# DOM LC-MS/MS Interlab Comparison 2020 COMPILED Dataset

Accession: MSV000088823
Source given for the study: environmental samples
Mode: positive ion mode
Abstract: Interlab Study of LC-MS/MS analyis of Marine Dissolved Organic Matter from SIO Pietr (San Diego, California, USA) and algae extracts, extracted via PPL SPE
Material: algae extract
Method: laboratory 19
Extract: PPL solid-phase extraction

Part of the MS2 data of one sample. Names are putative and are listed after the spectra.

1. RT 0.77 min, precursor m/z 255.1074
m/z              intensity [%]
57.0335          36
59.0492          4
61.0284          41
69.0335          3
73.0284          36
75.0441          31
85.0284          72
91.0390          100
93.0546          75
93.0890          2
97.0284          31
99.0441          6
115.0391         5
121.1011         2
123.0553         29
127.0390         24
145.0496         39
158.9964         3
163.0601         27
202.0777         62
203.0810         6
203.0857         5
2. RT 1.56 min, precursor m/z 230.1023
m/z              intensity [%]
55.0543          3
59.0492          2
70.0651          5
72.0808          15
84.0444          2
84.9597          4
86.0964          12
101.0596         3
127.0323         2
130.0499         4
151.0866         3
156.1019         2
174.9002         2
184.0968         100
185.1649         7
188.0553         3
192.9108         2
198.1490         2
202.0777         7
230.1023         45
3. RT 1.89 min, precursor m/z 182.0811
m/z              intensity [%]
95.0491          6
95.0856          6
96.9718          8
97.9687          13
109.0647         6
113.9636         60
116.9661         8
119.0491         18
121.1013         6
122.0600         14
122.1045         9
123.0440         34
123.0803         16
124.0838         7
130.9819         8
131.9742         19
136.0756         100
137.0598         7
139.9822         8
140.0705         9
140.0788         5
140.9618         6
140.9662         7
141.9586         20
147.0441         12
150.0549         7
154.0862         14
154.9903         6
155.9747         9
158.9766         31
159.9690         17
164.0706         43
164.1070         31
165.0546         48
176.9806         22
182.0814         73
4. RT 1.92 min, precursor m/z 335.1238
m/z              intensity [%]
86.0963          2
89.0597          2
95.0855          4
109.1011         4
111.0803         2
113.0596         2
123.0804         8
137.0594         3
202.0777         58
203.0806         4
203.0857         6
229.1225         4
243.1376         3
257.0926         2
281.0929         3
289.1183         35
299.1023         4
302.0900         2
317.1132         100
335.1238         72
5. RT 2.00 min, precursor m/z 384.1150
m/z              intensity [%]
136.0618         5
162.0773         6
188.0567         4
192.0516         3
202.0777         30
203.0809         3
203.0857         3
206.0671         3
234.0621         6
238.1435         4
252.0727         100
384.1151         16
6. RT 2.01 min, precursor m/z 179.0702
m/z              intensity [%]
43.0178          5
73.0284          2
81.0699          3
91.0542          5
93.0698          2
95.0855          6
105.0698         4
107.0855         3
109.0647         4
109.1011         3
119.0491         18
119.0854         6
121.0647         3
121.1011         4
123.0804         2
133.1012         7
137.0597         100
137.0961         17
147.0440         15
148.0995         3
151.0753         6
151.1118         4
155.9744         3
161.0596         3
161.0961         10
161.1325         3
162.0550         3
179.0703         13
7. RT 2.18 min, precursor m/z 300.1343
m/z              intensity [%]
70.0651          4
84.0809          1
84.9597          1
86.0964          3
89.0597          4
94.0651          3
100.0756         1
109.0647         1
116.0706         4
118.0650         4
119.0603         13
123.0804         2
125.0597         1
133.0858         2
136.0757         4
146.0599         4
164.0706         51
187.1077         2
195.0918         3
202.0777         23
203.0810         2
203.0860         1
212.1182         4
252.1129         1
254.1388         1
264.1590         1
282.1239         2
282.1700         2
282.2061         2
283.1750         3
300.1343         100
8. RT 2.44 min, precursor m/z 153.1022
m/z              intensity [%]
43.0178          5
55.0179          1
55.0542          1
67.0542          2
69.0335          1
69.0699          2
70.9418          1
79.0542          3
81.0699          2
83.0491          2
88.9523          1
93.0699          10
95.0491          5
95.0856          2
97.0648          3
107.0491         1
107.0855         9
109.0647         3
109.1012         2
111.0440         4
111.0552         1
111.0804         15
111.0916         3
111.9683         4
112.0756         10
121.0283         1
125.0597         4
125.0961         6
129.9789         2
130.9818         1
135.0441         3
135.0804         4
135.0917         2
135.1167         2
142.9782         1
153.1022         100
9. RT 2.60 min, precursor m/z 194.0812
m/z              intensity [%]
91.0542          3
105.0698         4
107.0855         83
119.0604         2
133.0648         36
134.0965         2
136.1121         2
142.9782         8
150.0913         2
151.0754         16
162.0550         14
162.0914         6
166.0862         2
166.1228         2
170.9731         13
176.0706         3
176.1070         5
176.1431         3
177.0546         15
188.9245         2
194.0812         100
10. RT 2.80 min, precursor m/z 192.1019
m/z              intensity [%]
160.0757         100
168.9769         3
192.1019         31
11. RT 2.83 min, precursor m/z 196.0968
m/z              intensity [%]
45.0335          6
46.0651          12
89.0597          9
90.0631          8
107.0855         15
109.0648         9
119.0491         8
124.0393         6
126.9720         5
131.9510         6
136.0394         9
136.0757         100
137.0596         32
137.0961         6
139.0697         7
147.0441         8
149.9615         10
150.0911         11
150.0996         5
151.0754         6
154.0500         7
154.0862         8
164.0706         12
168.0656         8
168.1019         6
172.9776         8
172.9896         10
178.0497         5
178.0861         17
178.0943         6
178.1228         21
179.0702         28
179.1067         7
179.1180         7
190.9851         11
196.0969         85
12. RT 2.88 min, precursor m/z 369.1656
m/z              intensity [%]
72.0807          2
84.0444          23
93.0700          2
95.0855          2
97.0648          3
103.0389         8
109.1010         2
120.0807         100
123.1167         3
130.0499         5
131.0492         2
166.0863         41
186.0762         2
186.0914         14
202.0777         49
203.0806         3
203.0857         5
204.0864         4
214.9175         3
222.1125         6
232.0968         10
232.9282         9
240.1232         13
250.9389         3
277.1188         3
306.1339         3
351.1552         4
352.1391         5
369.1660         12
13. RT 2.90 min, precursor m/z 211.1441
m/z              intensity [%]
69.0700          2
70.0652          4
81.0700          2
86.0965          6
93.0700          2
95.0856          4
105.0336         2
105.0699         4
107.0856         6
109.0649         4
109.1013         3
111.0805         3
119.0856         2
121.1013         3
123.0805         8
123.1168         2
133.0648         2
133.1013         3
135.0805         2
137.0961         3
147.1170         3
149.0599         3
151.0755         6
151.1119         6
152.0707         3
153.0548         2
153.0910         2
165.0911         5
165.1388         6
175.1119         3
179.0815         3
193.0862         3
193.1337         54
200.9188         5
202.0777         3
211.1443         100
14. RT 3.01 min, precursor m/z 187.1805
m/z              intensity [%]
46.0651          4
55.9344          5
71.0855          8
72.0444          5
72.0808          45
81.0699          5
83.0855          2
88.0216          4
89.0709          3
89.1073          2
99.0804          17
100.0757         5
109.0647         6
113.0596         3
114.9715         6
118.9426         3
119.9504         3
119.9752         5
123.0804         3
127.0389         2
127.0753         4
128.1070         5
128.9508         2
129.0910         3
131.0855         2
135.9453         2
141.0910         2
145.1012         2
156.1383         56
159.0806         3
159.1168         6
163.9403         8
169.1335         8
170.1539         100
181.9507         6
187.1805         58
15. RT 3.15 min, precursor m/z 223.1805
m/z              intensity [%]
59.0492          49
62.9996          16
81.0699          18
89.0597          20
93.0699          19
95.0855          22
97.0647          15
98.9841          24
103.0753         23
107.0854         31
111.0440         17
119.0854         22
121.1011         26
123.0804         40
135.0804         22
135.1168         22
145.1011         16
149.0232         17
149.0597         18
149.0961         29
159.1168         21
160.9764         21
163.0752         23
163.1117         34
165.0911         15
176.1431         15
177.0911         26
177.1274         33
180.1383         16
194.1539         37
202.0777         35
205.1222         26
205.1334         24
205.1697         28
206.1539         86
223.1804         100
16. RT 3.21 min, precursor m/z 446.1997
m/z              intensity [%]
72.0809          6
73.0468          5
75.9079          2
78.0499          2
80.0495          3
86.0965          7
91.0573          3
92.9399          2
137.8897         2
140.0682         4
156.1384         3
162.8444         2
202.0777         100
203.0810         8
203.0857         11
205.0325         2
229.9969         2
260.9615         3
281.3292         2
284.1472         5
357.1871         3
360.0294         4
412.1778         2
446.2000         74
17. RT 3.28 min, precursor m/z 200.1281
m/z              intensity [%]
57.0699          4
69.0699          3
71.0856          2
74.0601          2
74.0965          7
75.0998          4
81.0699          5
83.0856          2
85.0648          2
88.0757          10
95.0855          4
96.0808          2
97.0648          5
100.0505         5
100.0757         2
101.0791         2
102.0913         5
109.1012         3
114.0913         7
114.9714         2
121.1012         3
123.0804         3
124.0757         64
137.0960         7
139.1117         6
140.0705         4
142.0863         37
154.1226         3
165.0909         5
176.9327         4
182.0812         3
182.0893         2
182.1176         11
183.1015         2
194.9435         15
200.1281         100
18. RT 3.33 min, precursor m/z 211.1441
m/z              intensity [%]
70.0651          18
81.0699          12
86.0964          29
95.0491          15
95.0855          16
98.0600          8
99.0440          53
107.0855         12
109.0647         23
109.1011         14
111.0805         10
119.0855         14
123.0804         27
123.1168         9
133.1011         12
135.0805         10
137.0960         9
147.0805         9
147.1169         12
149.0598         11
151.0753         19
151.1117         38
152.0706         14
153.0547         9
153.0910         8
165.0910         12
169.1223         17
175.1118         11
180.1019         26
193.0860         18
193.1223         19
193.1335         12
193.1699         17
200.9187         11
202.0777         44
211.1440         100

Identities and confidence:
1 (255.1074): C9H19O8+; most likely C9H18O8 as [M+H]+. No structure assigned.
Structure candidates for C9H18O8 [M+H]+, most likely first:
  0.45 OCC(O)COC1OC(CO)C(O)C(O)C1O
  0.22 2-(alpha-galactosyl)glycerol, OCC(CO)OC1OC(CO)C(O)C(O)C1O
  0.05 OCC(CO)OC1(O)COC(CO)C(O)C1O
  0.28 something else
Fragment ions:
  57.0335 C3H5O+
  61.0284 C2H5O2+
  73.0284 C3H5O2+
  75.0441 C3H7O2+
  85.0284 C4H5O2+
  91.0390 C3H7O3+
  93.0546 C3H9O3+
  97.0284 C5H5O2+
  99.0441 C5H7O2+
  115.0391 C5H7O3+
  127.0390 C6H7O3+
  145.0496 C6H9O4+
  163.0601 C6H11O5+
2 (230.1023): The ion is C10H16NO5+.
Fragment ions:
  70.0651 C4H8N+
  72.0808 C4H10N+
  86.0964 C5H12N+
  184.0968 C9H14NO3+
  230.1023 C10H16NO5+ precursor
3 (182.0811): C9H12NO3+; most likely C9H11NO3 as [M+H]+. No structure assigned.
Structure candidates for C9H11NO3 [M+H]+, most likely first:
  0.26 Tyrosine, NC(Cc1ccc(O)cc1)C(=O)O
  0.04 o-Tyrosine, NC(Cc1ccccc1O)C(=O)O
  0.70 something else
Fragment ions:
  95.0491 C6H7O+
  95.0856 C7H11+
  109.0647 C7H9O+
  119.0491 C8H7O+
  122.0600 C7H8NO+
  123.0440 C7H7O2+
  136.0756 C8H10NO+
  137.0598 C8H9O2+
  140.0705 C7H10NO2+
  147.0441 C9H7O2+
  150.0549 C8H8NO2+
  154.0862 C8H12NO2+
  164.0706 C9H10NO2+
  165.0546 C9H9O3+
  182.0814 C9H12NO3+ precursor
4 (335.1238): C16H19N2O6+ fits the precursor and fragments; [M+H]+ of C16H18N2O6. Structure not assigned.
Fragment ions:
  289.1183 C15H17N2O4+
  317.1132 C16H17N2O5+
  335.1238 C16H19N2O6+ precursor
5 (384.1150): [M+H]+ of C14H17N5O8. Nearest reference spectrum S-N6-succinyladenosine, O=C(O)CC(Nc1ncnc2c1ncn2C1OC(CO)C(O)C1O)C(=O)O; the fit is partial, so an isomer is as likely.
Fragment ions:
  136.0618 C5H6N5+
  162.0773 C7H8N5+
  188.0567 C8H6N5O+
  192.0516 C7H6N5O2+
  206.0671 C8H8N5O2+
  234.0621 C9H8N5O3+
  252.0727 C9H10N5O4+
  384.1151 C14H18N5O8+ precursor
6 (179.0702): The ion is C10H11O3+.
Fragment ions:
  43.0178 C2H3O+
  91.0542 C7H7+
  95.0855 C7H11+
  119.0491 C8H7O+
  137.0597 C8H9O2+
  147.0440 C9H7O2+
  151.0753 C9H11O2+
  179.0703 C10H11O3+ precursor
7 (300.1343): Ion formula probably C16H18N3O3+.
Fragment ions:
  70.0651 C4H8N+
  86.0964 C5H12N+
  94.0651 C6H8N+
  116.0706 C5H10NO2+
  118.0650 C8H8N+
  119.0603 C7H7N2+
  136.0757 C8H10NO+
  146.0599 C9H8NO+
  164.0706 C9H10NO2+
  195.0918 C13H11N2+
  212.1182 C13H14N3+
  282.1239 C16H16N3O2+
  300.1343 C16H18N3O3+ precursor
8 (153.1022): The ion is C8H13N2O+.
Fragment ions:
  43.0178 C2H3O+
  55.0179 C3H3O+
  55.0542 C4H7+
  67.0542 C5H7+
  69.0335 C4H5O+
  69.0699 C5H9+
  79.0542 C6H7+
  81.0699 C6H9+
  83.0491 C5H7O+
  93.0699 C7H9+
  95.0491 C6H7O+
  95.0856 C7H11+
  97.0648 C6H9O+
  107.0491 C7H7O+
  109.0647 C7H9O+
  111.0552 C5H7N2O+
  111.0804 C7H11O+
  111.0916 C6H11N2+
  112.0756 C6H10NO+
  135.0917 C8H11N2+
  153.1022 C8H13N2O+ precursor
9 (194.0812): The ion is C10H12NO3+.
Fragment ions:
  105.0698 C8H9+
  107.0855 C8H11+
  133.0648 C9H9O+
  151.0754 C9H11O2+
  162.0550 C9H8NO2+
  176.0706 C10H10NO2+
  177.0546 C10H9O3+
  194.0812 C10H12NO3+ precursor
10 (192.1019): The ion is C11H14NO2+.
Fragment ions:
  160.0757 C10H10NO+
  192.1019 C11H14NO2+ precursor
11 (196.0968): The ion is C10H14NO3+.
Fragment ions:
  45.0335 C2H5O+
  46.0651 C2H8N+
  89.0597 C4H9O2+
  107.0855 C8H11+
  109.0648 C7H9O+
  119.0491 C8H7O+
  124.0393 C6H6NO2+
  136.0394 C7H6NO2+
  136.0757 C8H10NO+
  137.0596 C8H9O2+
  147.0441 C9H7O2+
  150.0911 C9H12NO+
  151.0754 C9H11O2+
  154.0500 C7H8NO3+
  154.0862 C8H12NO2+
  164.0706 C9H10NO2+
  168.0656 C8H10NO3+
  168.1019 C9H14NO2+
  178.0861 C10H12NO2+
  179.0702 C10H11O3+
  196.0969 C10H14NO3+ precursor
12 (369.1656): C17H25N2O7+; most likely C17H24N2O7 as [M+H]+. No structure assigned. Class: Carboxylic acids and derivatives.
Structure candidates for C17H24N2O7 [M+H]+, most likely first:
  0.15 NC(CCC(=O)NC(Cc1ccccc1)C(=O)OCC(O)CO)C(=O)O (in silico)
  0.85 something else
Fragment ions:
  84.0444 C4H6NO+
  103.0389 C4H7O3+
  120.0807 C8H10N+
  130.0499 C5H8NO3+
  166.0863 C9H12NO2+
  186.0914 C12H12NO+
  203.0857 C16H11+
  222.1125 C12H16NO3+
  232.0968 C13H14NO3+
  240.1232 C12H18NO4+
  351.1552 C17H23N2O6+
  352.1391 C17H22NO7+
  369.1660 C17H25N2O7+ precursor
13 (211.1441): C11H19N2O2+; most likely C11H18N2O2 as [M+H]+. No structure assigned.
Structure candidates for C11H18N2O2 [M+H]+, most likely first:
  0.46 Cyclo(proline-leucine), CC(C)CC1NC(=O)C2CCCN2C1=O
  0.54 something else
Fragment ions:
  69.0700 C5H9+
  70.0652 C4H8N+
  81.0700 C6H9+
  86.0965 C5H12N+
  95.0856 C7H11+
  105.0336 C7H5O+
  105.0699 C8H9+
  107.0856 C8H11+
  109.0649 C7H9O+
  109.1013 C8H13+
  111.0805 C7H11O+
  119.0856 C9H11+
  133.0648 C9H9O+
  133.1013 C10H13+
  135.0805 C9H11O+
  151.0755 C9H11O2+
  151.1119 C10H15O+
  152.0707 C8H10NO2+
  165.0911 C10H13O2+
  165.1388 C10H17N2+
  193.1337 C11H17N2O+
  211.1443 C11H19N2O2+ precursor
14 (187.1805): C10H23N2O+; most likely C10H22N2O as [M+H]+. No structure assigned.
Fragment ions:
  46.0651 C2H8N+
  71.0855 C5H11+
  72.0444 C3H6NO+
  72.0808 C4H10N+
  81.0699 C6H9+
  99.0804 C6H11O+
  100.0757 C5H10NO+
  128.1070 C7H14NO+
  156.1383 C9H18NO+
  170.1539 C10H20NO+
  187.1805 C10H23N2O+ precursor
15 (223.1805): C13H23N2O+; most likely C13H22N2O as [M+H]+. No structure assigned.
Fragment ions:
  59.0492 C3H7O+
  81.0699 C6H9+
  93.0699 C7H9+
  95.0855 C7H11+
  97.0647 C6H9O+
  107.0854 C8H11+
  119.0854 C9H11+
  135.0804 C9H11O+
  135.1168 C10H15+
  145.1011 C11H13+
  149.0961 C10H13O+
  159.1168 C12H15+
  163.1117 C11H15O+
  176.1431 C12H18N+
  177.1274 C12H17O+
  180.1383 C11H18NO+
  194.1539 C12H20NO+
  205.1697 C13H21N2+
  206.1539 C13H20NO+
  223.1804 C13H23N2O+ precursor
16 (446.1997): C18H33NNaO10+; most likely C18H33NO10 as [M+Na]+. No structure assigned. Class: Fatty Acyls. Another ion of the same compound would help confirm this.
Fragment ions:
  72.0809 C4H10N+
  86.0965 C5H12N+
  203.0857 C16H11+
  284.1472 C12H23NNaO5+
  446.2000 C18H33NNaO10+ precursor
17 (200.1281): The ion is C10H18NO3+.
Fragment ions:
  57.0699 C4H9+
  69.0699 C5H9+
  74.0965 C4H12N+
  81.0699 C6H9+
  88.0757 C4H10NO+
  95.0855 C7H11+
  97.0648 C6H9O+
  102.0913 C5H12NO+
  109.1012 C8H13+
  114.0913 C6H12NO+
  124.0757 C7H10NO+
  139.1117 C9H15O+
  140.0705 C7H10NO2+
  142.0863 C7H12NO2+
  154.1226 C9H16NO+
  165.0909 C10H13O2+
  182.1176 C10H16NO2+
  200.1281 C10H18NO3+ precursor
18 (211.1441): The ion is C11H19N2O2+.
Fragment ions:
  70.0651 C4H8N+
  81.0699 C6H9+
  86.0964 C5H12N+
  95.0491 C6H7O+
  95.0855 C7H11+
  98.0600 C5H8NO+
  99.0440 C5H7O2+
  107.0855 C8H11+
  109.0647 C7H9O+
  109.1011 C8H13+
  111.0805 C7H11O+
  119.0855 C9H11+
  133.1011 C10H13+
  135.0805 C9H11O+
  147.0805 C10H11O+
  151.0753 C9H11O2+
  151.1117 C10H15O+
  152.0706 C8H10NO2+
  153.0910 C9H13O2+
  165.0910 C10H13O2+
  169.1223 C10H17O2+
  180.1019 C10H14NO2+
  193.1335 C11H17N2O+
  211.1440 C11H19N2O2+ precursor
